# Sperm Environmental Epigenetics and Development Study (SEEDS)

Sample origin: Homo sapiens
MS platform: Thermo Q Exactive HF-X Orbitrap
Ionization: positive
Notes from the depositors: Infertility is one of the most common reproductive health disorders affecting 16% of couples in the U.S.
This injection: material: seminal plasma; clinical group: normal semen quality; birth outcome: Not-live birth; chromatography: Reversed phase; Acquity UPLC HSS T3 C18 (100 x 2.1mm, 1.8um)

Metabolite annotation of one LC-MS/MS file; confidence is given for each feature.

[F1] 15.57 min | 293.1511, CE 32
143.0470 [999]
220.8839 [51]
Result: Composition C18H22NaO2+; not identified further. Another ion of the same compound would help confirm this. Confidence 0.98.
Peak formulas, by exact mass: 143.0470: C8H8NaO+

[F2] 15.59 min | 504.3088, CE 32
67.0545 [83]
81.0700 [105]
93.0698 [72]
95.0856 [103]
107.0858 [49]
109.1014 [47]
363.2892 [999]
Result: Fragments are those of a lysophosphatidylethanolamine. Mass fits LPE 20:3, C25H46NO7P, as [M+H]+. Double-bond position and branching are not determined.
Peak formulas, by exact mass: 67.0545: C5H7+; 81.0700: C6H9+; 93.0698: C7H9+; 95.0856: C7H11+; 107.0858: C8H11+; 109.1014: C8H13+; 363.2892: C23H39O3+

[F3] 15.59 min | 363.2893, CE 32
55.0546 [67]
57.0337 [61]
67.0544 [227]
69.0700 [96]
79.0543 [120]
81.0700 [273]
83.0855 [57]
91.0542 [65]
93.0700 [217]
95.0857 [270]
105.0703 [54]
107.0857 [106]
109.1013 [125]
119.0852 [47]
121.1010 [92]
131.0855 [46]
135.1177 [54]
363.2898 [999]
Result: Composition C23H39O3+; not identified further. Confidence 1.00.
Peak formulas, by exact mass: 55.0546: C4H7+; 57.0337: C3H5O+; 67.0544: C5H7+; 69.0700: C5H9+; 79.0543: C6H7+; 81.0700: C6H9+; 83.0855: C6H11+; 91.0542: C7H7+; 93.0700: C7H9+; 95.0857: C7H11+; 105.0703: C8H9+; 107.0857: C8H11+; 109.1013: C8H13+; 119.0852: C9H11+; 121.1010: C9H13+; 131.0855: C10H11+; 135.1177: C10H15+; 363.2898: precursor

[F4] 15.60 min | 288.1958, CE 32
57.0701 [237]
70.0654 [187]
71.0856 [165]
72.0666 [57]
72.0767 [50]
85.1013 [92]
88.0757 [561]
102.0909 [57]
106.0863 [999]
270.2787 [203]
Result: Composition C18H26NO2+; not identified further. Confidence 1.00.
Peak formulas, by exact mass: 57.0701: C4H9+; 71.0856: C5H11+; 85.1013: C6H13+

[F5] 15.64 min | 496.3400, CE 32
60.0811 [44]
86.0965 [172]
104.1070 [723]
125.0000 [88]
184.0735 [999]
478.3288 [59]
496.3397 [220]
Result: Fragments are those of a lysophosphatidylcholine. Mass fits LPC 16:0, C24H50NO7P, as [M+H]+. The spectrum gives chain length, not branching or attachment site.
Peak formulas, by exact mass: 60.0811: C3H10N+; 86.0965: C5H12N+; 104.1070: C5H14NO+; 125.0000: C2H6O4P+; 184.0735: C5H15NO4P+; 478.3288: C24H49NO6P+; 496.3397: precursor

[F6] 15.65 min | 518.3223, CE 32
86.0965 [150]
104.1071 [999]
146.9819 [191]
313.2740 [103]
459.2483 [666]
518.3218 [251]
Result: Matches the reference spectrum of LPC 16:0: C24H50NO7P, ion [M+Na]+.
Peak formulas, by exact mass: 86.0965: C5H12N+; 104.1071: C5H14NO+; 146.9819: C2H5NaO4P+; 313.2740: C19H37O3+; 459.2483: C21H41NaO7P+; 518.3218: precursor

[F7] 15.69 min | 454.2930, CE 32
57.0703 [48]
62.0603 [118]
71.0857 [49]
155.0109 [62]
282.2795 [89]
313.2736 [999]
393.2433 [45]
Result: [M+H]+ of LPE 16:0, C21H44NO7P (rule-based lipid annotation). The spectrum gives chain length, not branching or attachment site.
Peak formulas, by exact mass: 57.0703: C4H9+; 62.0603: C2H8NO+; 71.0857: C5H11+; 155.0109: C3H8O5P+; 282.2795: C18H36NO+; 313.2736: C19H37O3+

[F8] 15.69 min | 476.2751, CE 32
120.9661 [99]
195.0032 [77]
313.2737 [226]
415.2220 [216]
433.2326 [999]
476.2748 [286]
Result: C21H44NO7P, seen as [M+Na]+: LPE 16:0.
Peak formulas, by exact mass: 195.0032: C3H9NaO6P+; 313.2737: C19H37O3+; 415.2220: C19H37NaO6P+; 433.2326: C19H39NaO7P+; 476.2748: precursor

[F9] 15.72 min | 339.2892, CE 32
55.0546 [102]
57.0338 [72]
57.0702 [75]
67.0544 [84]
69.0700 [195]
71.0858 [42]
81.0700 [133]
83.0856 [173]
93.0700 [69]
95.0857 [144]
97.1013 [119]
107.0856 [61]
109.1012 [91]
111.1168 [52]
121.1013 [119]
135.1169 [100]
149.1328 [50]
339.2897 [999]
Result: Composition C21H39O3+; not identified further. Confidence 1.00.
Peak formulas, by exact mass: 55.0546: C4H7+; 57.0338: C3H5O+; 57.0702: C4H9+; 67.0544: C5H7+; 69.0700: C5H9+; 71.0858: C5H11+; 81.0700: C6H9+; 83.0856: C6H11+; 93.0700: C7H9+; 95.0857: C7H11+; 97.1013: C7H13+; 107.0856: C8H11+; 109.1012: C8H13+; 111.1168: C8H15+; 121.1013: C9H13+; 135.1169: C10H15+; 149.1328: C11H17+; 339.2897: precursor

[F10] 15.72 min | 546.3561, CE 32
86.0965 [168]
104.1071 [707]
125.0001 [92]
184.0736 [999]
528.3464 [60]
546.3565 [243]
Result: LPC 20:3, C28H52NO7P, [M+H]+; lysophosphatidylcholine by its class-specific fragments. Double-bond position and branching are not determined.
Peak formulas, by exact mass: 86.0965: C5H12N+; 104.1071: C5H14NO+; 125.0001: C2H6O4P+; 184.0736: C5H15NO4P+; 528.3464: C28H51NO6P+; 546.3565: precursor

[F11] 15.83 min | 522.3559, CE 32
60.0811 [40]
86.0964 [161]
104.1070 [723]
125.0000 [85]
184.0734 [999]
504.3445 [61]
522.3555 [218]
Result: lysophosphatidylcholine; LPC 18:1; C26H52NO7P; [M+H]+. The chain is known only by its carbons and double bonds.
Peak formulas, by exact mass: 60.0811: C3H10N+; 86.0964: C5H12N+; 104.1070: C5H14NO+; 125.0000: C2H6O4P+; 184.0734: C5H15NO4P+; 504.3445: C26H51NO6P+; 522.3555: precursor

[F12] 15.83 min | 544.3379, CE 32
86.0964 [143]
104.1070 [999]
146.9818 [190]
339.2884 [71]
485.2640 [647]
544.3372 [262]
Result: Lipid LPC 18:1 (C26H52NO7P, [M+Na]+), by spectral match.
Peak formulas, by exact mass: 86.0964: C5H12N+; 104.1070: C5H14NO+; 146.9818: C2H5NaO4P+; 485.2640: C23H43NaO7P+; 544.3372: precursor

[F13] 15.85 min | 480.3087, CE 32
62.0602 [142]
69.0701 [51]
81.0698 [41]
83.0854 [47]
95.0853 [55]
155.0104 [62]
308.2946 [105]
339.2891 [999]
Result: Lipid: LPE 18:1 (C23H46NO7P, [M+H]+).
Peak formulas, by exact mass: 62.0602: C2H8NO+; 69.0701: C5H9+; 81.0698: C6H9+; 83.0854: C6H11+; 95.0853: C7H11+; 155.0104: C3H8O5P+; 308.2946: C20H38NO+; 339.2891: C21H39O3+

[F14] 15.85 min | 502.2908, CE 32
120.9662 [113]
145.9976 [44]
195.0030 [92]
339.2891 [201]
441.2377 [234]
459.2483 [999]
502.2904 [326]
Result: Lipid LPE 18:1 (C23H46NO7P, [M+Na]+), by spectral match. Double-bond position and branching are not determined.
Peak formulas, by exact mass: 145.9976: C2H6NNaO3P+; 195.0030: C3H9NaO6P+; 339.2891: C21H39O3+; 441.2377: C21H39NaO6P+; 459.2483: C21H41NaO7P+; 502.2904: precursor

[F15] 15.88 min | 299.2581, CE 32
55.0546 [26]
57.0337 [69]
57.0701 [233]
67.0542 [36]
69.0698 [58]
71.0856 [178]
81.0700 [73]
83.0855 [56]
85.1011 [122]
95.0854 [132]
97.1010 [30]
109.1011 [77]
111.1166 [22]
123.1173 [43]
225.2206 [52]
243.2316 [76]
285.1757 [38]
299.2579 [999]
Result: Composition C18H35O3+; not identified further. Confidence 1.00.
Peak formulas, by exact mass: 55.0546: C4H7+; 57.0337: C3H5O+; 57.0701: C4H9+; 67.0542: C5H7+; 69.0698: C5H9+; 71.0856: C5H11+; 81.0700: C6H9+; 83.0855: C6H11+; 85.1011: C6H13+; 95.0854: C7H11+; 97.1010: C7H13+; 109.1011: C8H13+; 111.1166: C8H15+; 123.1173: C9H15+; 225.2206: C15H29O+; 243.2316: C15H31O2+; 299.2579: precursor

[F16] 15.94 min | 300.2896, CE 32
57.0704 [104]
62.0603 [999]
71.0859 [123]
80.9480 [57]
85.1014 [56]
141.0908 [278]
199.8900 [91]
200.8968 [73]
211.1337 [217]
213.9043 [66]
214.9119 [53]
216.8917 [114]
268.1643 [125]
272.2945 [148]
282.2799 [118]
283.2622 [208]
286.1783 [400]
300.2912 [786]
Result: Lipid: NAE 16:0 (C18H37NO2, [M+H]+). The spectrum gives chain length, not branching or attachment site.
Peak formulas, by exact mass: 57.0704: C4H9+; 62.0603: C2H8NO+; 71.0859: C5H11+; 85.1014: C6H13+; 141.0908: C8H13O2+; 272.2945: C17H38NO+; 282.2799: C18H36NO+; 300.2912: precursor

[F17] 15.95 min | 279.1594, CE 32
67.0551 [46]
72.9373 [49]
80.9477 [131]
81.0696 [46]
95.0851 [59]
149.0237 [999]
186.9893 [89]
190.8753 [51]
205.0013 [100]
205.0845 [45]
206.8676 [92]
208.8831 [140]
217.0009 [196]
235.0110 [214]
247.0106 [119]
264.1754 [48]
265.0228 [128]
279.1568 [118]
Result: Composition C16H23O4+; not identified further. Class: Benzene and substituted derivatives. Confidence 0.98.
Peak formulas, by exact mass: 67.0551: C5H7+; 81.0696: C6H9+; 95.0851: C7H11+; 149.0237: C8H5O3+; 279.1568: precursor
Ranked candidates for C16H22O4 [M+H]+: Dibutyl phthalate, CCCCOC(=O)c1ccccc1C(=O)OCCCC, p=0.39; Diisobutyl phthalate, CC(C)COC(=O)c1ccccc1C(=O)OCC(C)C, p=0.03; not listed, p=0.58

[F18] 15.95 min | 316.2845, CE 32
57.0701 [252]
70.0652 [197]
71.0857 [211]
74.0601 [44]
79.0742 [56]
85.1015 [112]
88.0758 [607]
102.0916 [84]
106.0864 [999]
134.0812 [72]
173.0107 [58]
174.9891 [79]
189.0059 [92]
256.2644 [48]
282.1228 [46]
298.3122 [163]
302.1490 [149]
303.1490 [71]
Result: Composition C18H38NO3+; not identified further. Confidence 1.00.
Peak formulas, by exact mass: 57.0701: C4H9+; 70.0652: C4H8N+; 71.0857: C5H11+; 74.0601: C3H8NO+; 85.1015: C6H13+; 88.0758: C4H10NO+; 102.0916: C5H12NO+; 106.0864: C4H12NO2+; 134.0812: C5H12NO3+; 256.2644: C16H34NO+
Ranked candidates for C18H37NO3 [M+H]+: N,N-bis(2-hydroxyethyl)tetradecanamide, CCCCCCCCCCCCCC(=O)N(CCO)CCO, p=0.25; not listed, p=0.75

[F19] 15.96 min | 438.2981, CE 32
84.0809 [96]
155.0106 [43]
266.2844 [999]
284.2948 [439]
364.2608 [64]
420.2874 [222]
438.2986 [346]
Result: [M+H]+ of LPE O-16:1, C21H44NO6P; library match, given at the level the spectrum supports. The chain is known only by its carbons and double bonds.
Peak formulas, by exact mass: 84.0809: C5H10N+; 155.0106: C3H8O5P+; 266.2844: C18H36N+; 284.2948: C18H38NO+; 364.2608: C18H39NO4P+; 420.2874: C21H43NO5P+; 438.2986: precursor

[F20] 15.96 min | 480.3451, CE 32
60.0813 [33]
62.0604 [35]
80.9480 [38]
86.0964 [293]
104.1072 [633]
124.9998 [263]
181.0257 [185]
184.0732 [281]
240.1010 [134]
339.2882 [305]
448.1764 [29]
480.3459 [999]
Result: C24H51NO6P+; most likely C24H50NO6P as [M+H]+. No structure assigned. Confidence 0.94.
Peak formulas, by exact mass: 60.0813: C3H10N+; 62.0604: C2H8NO+; 86.0964: C5H12N+; 104.1072: C5H14NO+; 124.9998: C2H6O4P+; 181.0257: C5H10O5P+; 184.0732: C5H15NO4P+; 480.3459: precursor

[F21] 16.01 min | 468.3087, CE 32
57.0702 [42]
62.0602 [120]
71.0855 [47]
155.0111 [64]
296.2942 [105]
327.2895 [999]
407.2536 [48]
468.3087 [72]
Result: Lipid: LPE 17:0 (C22H46NO7P, [M+H]+). The spectrum gives chain length, not branching or attachment site.
Peak formulas, by exact mass: 57.0702: C4H9+; 62.0602: C2H8NO+; 71.0855: C5H11+; 155.0111: C3H8O5P+; 296.2942: C19H38NO+; 327.2895: C20H39O3+; 468.3087: precursor

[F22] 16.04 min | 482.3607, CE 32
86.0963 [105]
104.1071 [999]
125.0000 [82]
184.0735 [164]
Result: LPC O-16:0, C24H52NO6P, [M+H]+ (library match).
Peak formulas, by exact mass: 86.0963: C5H12N+; 104.1071: C5H14NO+; 125.0000: C2H6O4P+; 184.0735: C5H15NO4P+

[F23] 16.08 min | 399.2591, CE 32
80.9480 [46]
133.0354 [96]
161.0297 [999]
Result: Not annotated.

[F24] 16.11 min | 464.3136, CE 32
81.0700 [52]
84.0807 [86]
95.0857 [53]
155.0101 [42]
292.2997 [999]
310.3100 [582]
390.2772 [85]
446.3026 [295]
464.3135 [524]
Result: C23H47NO6P+; most likely C23H46NO6P as [M+H]+. No structure assigned. Confidence 0.97.
Peak formulas, by exact mass: 81.0700: C6H9+; 84.0807: C5H10N+; 95.0857: C7H11+; 155.0101: C3H8O5P+; 292.2997: C20H38N+; 310.3100: C20H40NO+; 390.2772: C20H41NO4P+; 446.3026: C23H45NO5P+; 464.3135: precursor
Ranked candidates for C23H46NO6P [M+H]+: CCCCCC=CCC=CCCCCCCCCNCCOP(=O)(O)OCC(O)CO (in silico), p=0.13; not listed, p=0.87

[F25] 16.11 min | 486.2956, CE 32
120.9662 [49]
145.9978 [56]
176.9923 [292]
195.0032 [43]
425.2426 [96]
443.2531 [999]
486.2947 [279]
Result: [M+Na]+ of LPE O-18:2, C23H46NO6P. Confidence 0.90.
Peak formulas, by exact mass: 145.9978: C2H6NNaO3P+; 176.9923: C3H7NaO5P+; 195.0032: C3H9NaO6P+; 425.2426: C21H39NaO5P+; 443.2531: C21H41NaO6P+; 486.2947: precursor

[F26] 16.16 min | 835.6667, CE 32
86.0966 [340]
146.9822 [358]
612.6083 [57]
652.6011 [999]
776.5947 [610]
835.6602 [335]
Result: [M+Na]+ of SM 42:2;O2, C47H93N2O6P. Confidence 0.96.
Peak formulas, by exact mass: 86.0966: C5H12N+; 146.9822: C2H5NaO4P+; 612.6083: C42H78NO+; 776.5947: C44H84NNaO6P+; 835.6602: precursor

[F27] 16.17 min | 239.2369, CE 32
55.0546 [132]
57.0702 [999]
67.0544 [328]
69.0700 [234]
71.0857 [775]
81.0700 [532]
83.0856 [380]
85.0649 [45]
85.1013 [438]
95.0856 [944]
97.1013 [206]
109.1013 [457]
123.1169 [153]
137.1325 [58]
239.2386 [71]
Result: Composition C16H31O+; not identified further. Confidence 1.00.
Peak formulas, by exact mass: 55.0546: C4H7+; 57.0702: C4H9+; 67.0544: C5H7+; 69.0700: C5H9+; 71.0857: C5H11+; 81.0700: C6H9+; 83.0856: C6H11+; 85.0649: C5H9O+; 85.1013: C6H13+; 95.0856: C7H11+; 97.1013: C7H13+; 109.1013: C8H13+; 123.1169: C9H15+; 137.1325: C10H17+; 239.2386: precursor

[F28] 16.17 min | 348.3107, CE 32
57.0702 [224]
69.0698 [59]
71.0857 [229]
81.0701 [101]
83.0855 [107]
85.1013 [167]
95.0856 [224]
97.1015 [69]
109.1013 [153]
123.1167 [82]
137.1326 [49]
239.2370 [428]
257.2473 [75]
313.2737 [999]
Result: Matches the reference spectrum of MG 16:0: C19H38O4, ion [M+NH4]+. Branching and the place of the chain on the backbone are not determined.
Peak formulas, by exact mass: 71.0857: C5H11+; 81.0701: C6H9+; 83.0855: C6H11+; 85.1013: C6H13+; 95.0856: C7H11+; 97.1015: C7H13+; 109.1013: C8H13+; 123.1167: C9H15+; 137.1326: C10H17+; 239.2370: C16H31O+; 257.2473: C16H33O2+; 313.2737: C19H37O3+

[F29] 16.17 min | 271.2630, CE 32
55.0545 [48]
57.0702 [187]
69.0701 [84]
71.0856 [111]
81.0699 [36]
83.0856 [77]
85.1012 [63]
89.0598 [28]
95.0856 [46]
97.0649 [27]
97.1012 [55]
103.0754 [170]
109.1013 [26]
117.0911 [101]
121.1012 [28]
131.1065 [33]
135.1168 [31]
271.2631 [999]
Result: C17H35O2+; most likely C17H34O2 as [M+H]+. No structure assigned. Confidence 0.99.
Peak formulas, by exact mass: 55.0545: C4H7+; 57.0702: C4H9+; 69.0701: C5H9+; 71.0856: C5H11+; 81.0699: C6H9+; 83.0856: C6H11+; 85.1012: C6H13+; 95.0856: C7H11+; 97.0649: C6H9O+; 97.1012: C7H13+; 103.0754: C5H11O2+; 109.1013: C8H13+; 117.0911: C6H13O2+; 121.1012: C9H13+; 131.1065: C7H15O2+; 135.1168: C10H15+; 271.2631: precursor
Ranked candidates for C17H34O2 [M+H]+: Methyl hexadecanoate, CCCCCCCCCCCCCCCC(=O)OC, p=0.38; not listed, p=0.62
